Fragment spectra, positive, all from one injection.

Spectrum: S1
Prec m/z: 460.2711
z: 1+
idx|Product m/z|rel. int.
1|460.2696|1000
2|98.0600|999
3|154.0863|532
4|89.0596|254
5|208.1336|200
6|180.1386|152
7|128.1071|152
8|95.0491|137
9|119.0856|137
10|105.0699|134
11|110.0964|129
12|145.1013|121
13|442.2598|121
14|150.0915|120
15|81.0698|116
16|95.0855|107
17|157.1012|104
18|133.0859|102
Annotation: Composition C26H38NO6+; not identified further. Confidence 1.00. Retention time: 456 s.
Peak assignments: 81.0698 C6H9+; 95.0491 C6H7O+; 95.0855 C7H11+; 98.0600 C5H8NO+; 105.0699 C8H9+; 110.0964 C7H12N+; 119.0856 C9H11+; 128.1071 C7H14NO+; 145.1013 C11H13+; 150.0915 C9H12NO+; 154.0863 C8H12NO2+; 157.1012 C12H13+; 180.1386 C11H18NO+; 208.1336 C12H18NO2+; 442.2598 C26H36NO5+ (H2O lost); 460.2696 C26H38NO6+ precursor

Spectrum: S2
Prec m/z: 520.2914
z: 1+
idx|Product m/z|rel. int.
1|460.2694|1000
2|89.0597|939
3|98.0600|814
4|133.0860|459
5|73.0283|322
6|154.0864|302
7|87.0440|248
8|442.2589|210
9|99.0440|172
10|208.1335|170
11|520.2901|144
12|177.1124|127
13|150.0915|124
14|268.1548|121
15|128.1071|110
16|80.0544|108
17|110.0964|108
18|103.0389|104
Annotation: Composition C28H42NO8+; not identified further. Confidence 0.99. Retention time: 444 s.
Peak assignments: 73.0283 C3H5O2+; 87.0440 C4H7O2+; 98.0600 C5H8NO+; 99.0440 C5H7O2+; 103.0389 C4H7O3+; 110.0964 C7H12N+; 128.1071 C7H14NO+; 150.0915 C9H12NO+; 154.0864 C8H12NO2+; 208.1335 C12H18NO2+; 268.1548 C14H22NO4+; 442.2589 C26H36NO5+ (C2H6O3 lost); 460.2694 C26H38NO6+ (C2H4O2 lost); 520.2901 C28H42NO8+ precursor

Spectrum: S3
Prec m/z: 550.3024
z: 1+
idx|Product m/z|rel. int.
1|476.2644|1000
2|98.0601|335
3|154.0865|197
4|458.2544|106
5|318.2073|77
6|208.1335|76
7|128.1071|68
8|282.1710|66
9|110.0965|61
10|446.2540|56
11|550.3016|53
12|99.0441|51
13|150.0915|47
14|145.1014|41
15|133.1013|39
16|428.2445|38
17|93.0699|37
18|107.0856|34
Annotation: Composition C29H44NO9+; not identified further. Confidence 1.00. Retention time: 476 s.
Peak assignments: 98.0601 C5H8NO+; 99.0441 C5H7O2+; 110.0965 C7H12N+; 128.1071 C7H14NO+; 145.1014 C11H13+; 150.0915 C9H12NO+; 154.0865 C8H12NO2+; 208.1335 C12H18NO2+; 282.1710 C15H24NO4+; 318.2073 C19H28NO3+; 446.2540 C25H36NO6+; 458.2544 C26H36NO6+ (C3H8O3 lost); 476.2644 C26H38NO7+ (C3H6O2 lost); 550.3016 C29H44NO9+ precursor

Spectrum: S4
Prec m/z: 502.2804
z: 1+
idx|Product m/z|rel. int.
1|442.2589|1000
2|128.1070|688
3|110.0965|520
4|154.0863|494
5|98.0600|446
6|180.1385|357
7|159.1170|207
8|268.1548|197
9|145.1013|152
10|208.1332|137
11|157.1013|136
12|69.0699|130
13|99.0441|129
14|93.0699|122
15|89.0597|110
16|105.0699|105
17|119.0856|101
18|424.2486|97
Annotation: Composition C28H40NO7+; not identified further. Confidence 1.00. Retention time: 465 s.
Peak assignments: 69.0699 C5H9+; 93.0699 C7H9+; 98.0600 C5H8NO+; 99.0441 C5H7O2+; 105.0699 C8H9+; 110.0965 C7H12N+; 119.0856 C9H11+; 128.1070 C7H14NO+; 145.1013 C11H13+; 154.0863 C8H12NO2+; 157.1013 C12H13+; 159.1170 C12H15+; 180.1385 C11H18NO+; 208.1332 C12H18NO2+; 268.1548 C14H22NO4+; 424.2486 C26H34NO4+ (C2H6O3 lost); 442.2589 C26H36NO5+ (C2H4O2 lost)

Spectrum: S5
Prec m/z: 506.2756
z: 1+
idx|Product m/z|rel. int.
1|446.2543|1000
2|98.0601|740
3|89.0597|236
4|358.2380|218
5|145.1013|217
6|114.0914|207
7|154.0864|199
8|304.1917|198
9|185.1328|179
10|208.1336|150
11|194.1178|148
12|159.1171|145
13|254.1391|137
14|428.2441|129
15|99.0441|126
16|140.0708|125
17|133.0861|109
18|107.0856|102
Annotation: Composition C27H40NO8+; not identified further. Confidence 1.00. Retention time: 475 s.
Peak assignments: 98.0601 C5H8NO+; 99.0441 C5H7O2+; 107.0856 C8H11+; 114.0914 C6H12NO+; 140.0708 C7H10NO2+; 145.1013 C11H13+; 154.0864 C8H12NO2+; 159.1171 C12H15+; 185.1328 C14H17+; 194.1178 C11H16NO2+; 208.1336 C12H18NO2+; 254.1391 C13H20NO4+; 304.1917 C18H26NO3+; 358.2380 C22H32NO3+; 428.2441 C25H34NO5+ (C2H6O3 lost); 446.2543 C25H36NO6+ (C2H4O2 lost)

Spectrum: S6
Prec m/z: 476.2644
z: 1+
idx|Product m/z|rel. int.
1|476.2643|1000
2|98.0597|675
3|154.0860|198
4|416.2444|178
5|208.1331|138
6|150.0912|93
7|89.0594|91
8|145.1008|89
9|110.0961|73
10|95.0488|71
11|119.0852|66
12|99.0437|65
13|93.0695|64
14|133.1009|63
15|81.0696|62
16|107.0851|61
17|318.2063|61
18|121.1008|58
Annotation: Composition C26H38NO7+; not identified further. Confidence 0.94. Retention time: 477 s.
Peak assignments: 81.0696 C6H9+; 93.0695 C7H9+; 95.0488 C6H7O+; 98.0597 C5H8NO+; 99.0437 C5H7O2+; 107.0851 C8H11+; 110.0961 C7H12N+; 119.0852 C9H11+; 121.1008 C9H13+; 145.1008 C11H13+; 150.0912 C9H12NO+; 154.0860 C8H12NO2+; 208.1331 C12H18NO2+; 318.2063 C19H28NO3+; 416.2444 C24H34NO5+ (C2H4O2 lost); 476.2643 C26H38NO7+ precursor

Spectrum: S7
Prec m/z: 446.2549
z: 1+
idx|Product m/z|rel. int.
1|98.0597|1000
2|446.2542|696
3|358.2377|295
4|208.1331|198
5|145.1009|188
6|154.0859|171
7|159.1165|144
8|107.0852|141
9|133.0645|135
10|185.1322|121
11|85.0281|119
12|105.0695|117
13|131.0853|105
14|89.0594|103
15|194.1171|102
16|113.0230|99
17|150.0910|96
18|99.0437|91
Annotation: Composition C25H36NO6+; not identified further. Confidence 1.00. Retention time: 475 s.
Peak assignments: 85.0281 C4H5O2+; 98.0597 C5H8NO+; 99.0437 C5H7O2+; 105.0695 C8H9+; 107.0852 C8H11+; 113.0230 C5H5O3+; 131.0853 C10H11+; 133.0645 C9H9O+; 145.1009 C11H13+; 150.0910 C9H12NO+; 154.0859 C8H12NO2+; 159.1165 C12H15+; 185.1322 C14H17+; 194.1171 C11H16NO2+; 208.1331 C12H18NO2+; 358.2377 C22H32NO3+ (C3H4O3 lost); 446.2542 C25H36NO6+ precursor

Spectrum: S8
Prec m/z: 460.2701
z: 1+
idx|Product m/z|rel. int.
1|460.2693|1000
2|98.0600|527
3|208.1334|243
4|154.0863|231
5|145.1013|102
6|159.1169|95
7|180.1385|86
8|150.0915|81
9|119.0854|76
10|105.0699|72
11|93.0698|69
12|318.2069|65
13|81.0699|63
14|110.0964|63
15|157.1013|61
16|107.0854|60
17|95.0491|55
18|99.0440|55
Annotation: Composition C26H38NO6+; not identified further. Confidence 1.00. Retention time: 462 s.
Peak assignments: 81.0699 C6H9+; 93.0698 C7H9+; 95.0491 C6H7O+; 98.0600 C5H8NO+; 99.0440 C5H7O2+; 105.0699 C8H9+; 107.0854 C8H11+; 110.0964 C7H12N+; 119.0854 C9H11+; 145.1013 C11H13+; 150.0915 C9H12NO+; 154.0863 C8H12NO2+; 157.1013 C12H13+; 159.1169 C12H15+; 180.1385 C11H18NO+; 208.1334 C12H18NO2+; 318.2069 C19H28NO3+; 460.2693 C26H38NO6+ precursor

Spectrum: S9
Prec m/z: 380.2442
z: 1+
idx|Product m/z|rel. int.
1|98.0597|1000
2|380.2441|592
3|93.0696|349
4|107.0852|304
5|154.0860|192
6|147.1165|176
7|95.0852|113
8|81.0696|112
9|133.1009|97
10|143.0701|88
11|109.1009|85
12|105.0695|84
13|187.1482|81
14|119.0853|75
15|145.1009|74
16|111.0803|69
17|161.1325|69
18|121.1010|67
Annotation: Composition C21H34NO5+; not identified further. Confidence 1.00. Retention time: 448 s.
Peak assignments: 81.0696 C6H9+; 93.0696 C7H9+; 95.0852 C7H11+; 98.0597 C5H8NO+; 105.0695 C8H9+; 107.0852 C8H11+; 109.1009 C8H13+; 111.0803 C7H11O+; 119.0853 C9H11+; 121.1010 C9H13+; 143.0701 C7H11O3+; 145.1009 C11H13+; 147.1165 C11H15+; 154.0860 C8H12NO2+; 161.1325 C12H17+; 187.1482 C14H19+; 380.2441 C21H34NO5+ precursor

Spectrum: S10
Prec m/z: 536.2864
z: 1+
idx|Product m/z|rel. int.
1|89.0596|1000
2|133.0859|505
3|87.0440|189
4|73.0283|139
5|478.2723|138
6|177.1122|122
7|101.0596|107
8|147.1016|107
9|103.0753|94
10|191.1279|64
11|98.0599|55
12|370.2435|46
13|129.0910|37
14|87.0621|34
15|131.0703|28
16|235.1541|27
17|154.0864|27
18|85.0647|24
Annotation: Composition C28H42NO9+; not identified further. Confidence 1.00. Retention time: 445 s.
Peak assignments: 73.0283 C3H5O2+; 87.0440 C4H7O2+; 89.0596 C4H9O2+; 98.0599 C5H8NO+; 101.0596 C5H9O2+; 103.0753 C5H11O2+; 147.1016 C7H15O3+; 177.1122 C8H17O4+; 191.1279 C9H19O4+; 370.2435 C16H36NO8+

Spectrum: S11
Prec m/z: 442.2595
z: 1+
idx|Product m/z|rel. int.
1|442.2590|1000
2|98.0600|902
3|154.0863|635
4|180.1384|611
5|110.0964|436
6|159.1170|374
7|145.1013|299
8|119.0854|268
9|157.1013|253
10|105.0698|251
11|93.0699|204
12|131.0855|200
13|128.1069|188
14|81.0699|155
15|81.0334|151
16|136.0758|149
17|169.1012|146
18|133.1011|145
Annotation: Composition C26H36NO5+; not identified further. Confidence 0.98. Retention time: 465 s.
Peak assignments: 81.0334 C5H5O+; 81.0699 C6H9+; 93.0699 C7H9+; 98.0600 C5H8NO+; 105.0698 C8H9+; 110.0964 C7H12N+; 119.0854 C9H11+; 128.1069 C7H14NO+; 131.0855 C10H11+; 136.0758 C8H10NO+; 145.1013 C11H13+; 154.0863 C8H12NO2+; 157.1013 C12H13+; 159.1170 C12H15+; 169.1012 C13H13+; 180.1384 C11H18NO+; 442.2590 C26H36NO5+ precursor

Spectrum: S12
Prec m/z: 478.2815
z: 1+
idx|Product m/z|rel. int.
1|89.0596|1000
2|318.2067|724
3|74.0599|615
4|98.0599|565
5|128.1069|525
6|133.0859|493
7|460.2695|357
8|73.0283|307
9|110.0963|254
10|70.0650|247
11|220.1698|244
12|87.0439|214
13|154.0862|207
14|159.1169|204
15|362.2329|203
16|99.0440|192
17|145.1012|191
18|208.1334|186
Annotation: Composition C26H40NO7+; not identified further. Confidence 1.00. Retention time: 439 s.
Peak assignments: 70.0650 C4H8N+; 73.0283 C3H5O2+; 74.0599 C3H8NO+; 87.0439 C4H7O2+; 98.0599 C5H8NO+; 99.0440 C5H7O2+; 110.0963 C7H12N+; 128.1069 C7H14NO+; 145.1012 C11H13+; 154.0862 C8H12NO2+; 159.1169 C12H15+; 208.1334 C12H18NO2+; 220.1698 C14H22NO+; 318.2067 C19H28NO3+; 362.2329 C21H32NO4+; 460.2695 C26H38NO6+ (H2O lost)

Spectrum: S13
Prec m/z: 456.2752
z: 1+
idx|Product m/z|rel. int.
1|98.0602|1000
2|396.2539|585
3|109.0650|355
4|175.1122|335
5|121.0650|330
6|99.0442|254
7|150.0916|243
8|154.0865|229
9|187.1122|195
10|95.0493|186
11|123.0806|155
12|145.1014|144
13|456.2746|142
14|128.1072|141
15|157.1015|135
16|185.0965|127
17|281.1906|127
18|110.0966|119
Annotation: Composition C27H38NO5+; not identified further. Confidence 1.00. Retention time: 462 s.
Peak assignments: 95.0493 C6H7O+; 98.0602 C5H8NO+; 99.0442 C5H7O2+; 109.0650 C7H9O+; 110.0966 C7H12N+; 121.0650 C8H9O+; 123.0806 C8H11O+; 128.1072 C7H14NO+; 145.1014 C11H13+; 150.0916 C9H12NO+; 154.0865 C8H12NO2+; 157.1015 C12H13+; 175.1122 C12H15O+; 185.0965 C13H13O+; 187.1122 C13H15O+; 281.1906 C20H25O+; 396.2539 C25H34NO3+ (C2H4O2 lost); 456.2746 C27H38NO5+ precursor

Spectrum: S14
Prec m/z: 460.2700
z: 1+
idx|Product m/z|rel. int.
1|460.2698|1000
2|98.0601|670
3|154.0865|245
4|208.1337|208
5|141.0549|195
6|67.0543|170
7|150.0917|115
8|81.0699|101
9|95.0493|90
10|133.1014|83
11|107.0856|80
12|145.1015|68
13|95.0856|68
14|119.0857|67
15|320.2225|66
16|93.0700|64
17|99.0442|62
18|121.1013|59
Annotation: Composition C26H38NO6+; not identified further. Confidence 1.00. Retention time: 467 s.
Peak assignments: 67.0543 C5H7+; 81.0699 C6H9+; 93.0700 C7H9+; 95.0493 C6H7O+; 95.0856 C7H11+; 98.0601 C5H8NO+; 99.0442 C5H7O2+; 107.0856 C8H11+; 119.0857 C9H11+; 121.1013 C9H13+; 141.0549 C7H9O3+; 145.1015 C11H13+; 150.0917 C9H12NO+; 154.0865 C8H12NO2+; 208.1337 C12H18NO2+; 320.2225 C19H30NO3+; 460.2698 C26H38NO6+ precursor

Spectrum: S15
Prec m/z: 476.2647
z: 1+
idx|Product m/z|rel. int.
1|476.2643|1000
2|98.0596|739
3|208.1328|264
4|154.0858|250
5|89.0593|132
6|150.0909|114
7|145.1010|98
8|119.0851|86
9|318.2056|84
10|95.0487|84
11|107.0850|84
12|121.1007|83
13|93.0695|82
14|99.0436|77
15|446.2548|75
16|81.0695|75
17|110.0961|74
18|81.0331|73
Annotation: Composition C26H38NO7+; not identified further. May be an in-source fragment. Confidence 0.94. Retention time: 445 s.
Peak assignments: 81.0331 C5H5O+; 81.0695 C6H9+; 93.0695 C7H9+; 95.0487 C6H7O+; 98.0596 C5H8NO+; 99.0436 C5H7O2+; 107.0850 C8H11+; 110.0961 C7H12N+; 119.0851 C9H11+; 121.1007 C9H13+; 145.1010 C11H13+; 150.0909 C9H12NO+; 154.0858 C8H12NO2+; 208.1328 C12H18NO2+; 318.2056 C19H28NO3+; 446.2548 C25H36NO6+ (CH2O lost); 476.2643 C26H38NO7+ precursor

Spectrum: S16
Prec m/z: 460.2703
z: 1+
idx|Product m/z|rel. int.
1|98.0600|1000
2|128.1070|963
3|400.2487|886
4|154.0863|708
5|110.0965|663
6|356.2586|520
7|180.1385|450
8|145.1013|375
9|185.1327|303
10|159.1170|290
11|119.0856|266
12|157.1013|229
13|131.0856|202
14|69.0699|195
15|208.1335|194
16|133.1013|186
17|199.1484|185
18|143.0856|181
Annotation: Composition C26H38NO6+; not identified further. May be an in-source fragment. Confidence 1.00. Retention time: 476 s.
Peak assignments: 69.0699 C5H9+; 98.0600 C5H8NO+; 110.0965 C7H12N+; 119.0856 C9H11+; 128.1070 C7H14NO+; 131.0856 C10H11+; 143.0856 C11H11+; 145.1013 C11H13+; 154.0863 C8H12NO2+; 157.1013 C12H13+; 159.1170 C12H15+; 180.1385 C11H18NO+; 185.1327 C14H17+; 199.1484 C15H19+; 208.1335 C12H18NO2+; 356.2586 C23H34NO2+; 400.2487 C24H34NO4+ (C2H4O2 lost)

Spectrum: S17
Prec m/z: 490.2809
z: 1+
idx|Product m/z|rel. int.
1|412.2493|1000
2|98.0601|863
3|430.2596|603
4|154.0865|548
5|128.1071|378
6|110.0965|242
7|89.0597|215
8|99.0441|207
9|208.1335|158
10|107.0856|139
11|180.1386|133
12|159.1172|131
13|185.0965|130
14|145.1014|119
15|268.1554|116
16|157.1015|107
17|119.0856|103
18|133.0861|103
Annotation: Composition C27H40NO7+; not identified further. Confidence 1.00. Retention time: 454 s.
Peak assignments: 98.0601 C5H8NO+; 99.0441 C5H7O2+; 107.0856 C8H11+; 110.0965 C7H12N+; 119.0856 C9H11+; 128.1071 C7H14NO+; 145.1014 C11H13+; 154.0865 C8H12NO2+; 157.1015 C12H13+; 159.1172 C12H15+; 180.1386 C11H18NO+; 185.0965 C13H13O+; 208.1335 C12H18NO2+; 268.1554 C14H22NO4+; 412.2493 C25H34NO4+ (C2H6O3 lost); 430.2596 C25H36NO5+ (C2H4O2 lost)

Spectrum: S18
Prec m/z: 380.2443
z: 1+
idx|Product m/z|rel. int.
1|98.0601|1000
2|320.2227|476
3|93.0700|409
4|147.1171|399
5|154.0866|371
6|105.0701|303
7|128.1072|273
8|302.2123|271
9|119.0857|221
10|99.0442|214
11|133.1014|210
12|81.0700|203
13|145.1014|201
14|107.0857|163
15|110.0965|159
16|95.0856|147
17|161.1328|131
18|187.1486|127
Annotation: Composition C21H34NO5+; not identified further. Confidence 1.00. Retention time: 471 s.
Peak assignments: 81.0700 C6H9+; 93.0700 C7H9+; 95.0856 C7H11+; 98.0601 C5H8NO+; 99.0442 C5H7O2+; 105.0701 C8H9+; 107.0857 C8H11+; 110.0965 C7H12N+; 119.0857 C9H11+; 128.1072 C7H14NO+; 145.1014 C11H13+; 147.1171 C11H15+; 154.0866 C8H12NO2+; 161.1328 C12H17+; 187.1486 C14H19+; 302.2123 C19H28NO2+ (C2H6O3 lost); 320.2227 C19H30NO3+ (C2H4O2 lost)

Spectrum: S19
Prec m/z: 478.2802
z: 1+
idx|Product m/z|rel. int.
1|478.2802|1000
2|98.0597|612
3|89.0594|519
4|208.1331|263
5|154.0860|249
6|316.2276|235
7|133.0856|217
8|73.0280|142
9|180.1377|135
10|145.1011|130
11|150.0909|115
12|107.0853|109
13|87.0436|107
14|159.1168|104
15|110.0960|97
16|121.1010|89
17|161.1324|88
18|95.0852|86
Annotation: Ion formula probably C26H40NO7+. Confidence 0.72. Retention time: 458 s.
Peak assignments: 73.0280 C3H5O2+; 87.0436 C4H7O2+; 95.0852 C7H11+; 98.0597 C5H8NO+; 107.0853 C8H11+; 110.0960 C7H12N+; 121.1010 C9H13+; 145.1011 C11H13+; 150.0909 C9H12NO+; 154.0860 C8H12NO2+; 159.1168 C12H15+; 161.1324 C12H17+; 180.1377 C11H18NO+; 208.1331 C12H18NO2+; 316.2276 C20H30NO2+; 478.2802 C26H40NO7+ precursor

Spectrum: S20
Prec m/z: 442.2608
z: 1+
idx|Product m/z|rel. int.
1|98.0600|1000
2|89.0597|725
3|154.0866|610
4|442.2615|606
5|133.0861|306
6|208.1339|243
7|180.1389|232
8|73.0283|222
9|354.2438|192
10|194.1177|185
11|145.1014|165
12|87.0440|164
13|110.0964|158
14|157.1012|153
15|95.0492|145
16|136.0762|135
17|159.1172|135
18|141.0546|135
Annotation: Composition C26H36NO5+; not identified further. Confidence 0.98. Retention time: 456 s.
Peak assignments: 73.0283 C3H5O2+; 87.0440 C4H7O2+; 95.0492 C6H7O+; 98.0600 C5H8NO+; 110.0964 C7H12N+; 136.0762 C8H10NO+; 141.0546 C7H9O3+; 145.1014 C11H13+; 154.0866 C8H12NO2+; 157.1012 C12H13+; 159.1172 C12H15+; 180.1389 C11H18NO+; 194.1177 C11H16NO2+; 208.1339 C12H18NO2+; 354.2438 C23H32NO2+ (C3H4O3 lost); 442.2615 C26H36NO5+ precursor

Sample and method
Organism or sample type: Burkholderia
MS platform: Orbitrap ID-X
Study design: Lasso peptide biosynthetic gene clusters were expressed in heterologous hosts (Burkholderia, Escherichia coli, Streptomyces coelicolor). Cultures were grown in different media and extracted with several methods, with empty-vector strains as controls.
Run details: extract: XAD resin; method: Orbitrap ID-X LC-MS/MS
Title: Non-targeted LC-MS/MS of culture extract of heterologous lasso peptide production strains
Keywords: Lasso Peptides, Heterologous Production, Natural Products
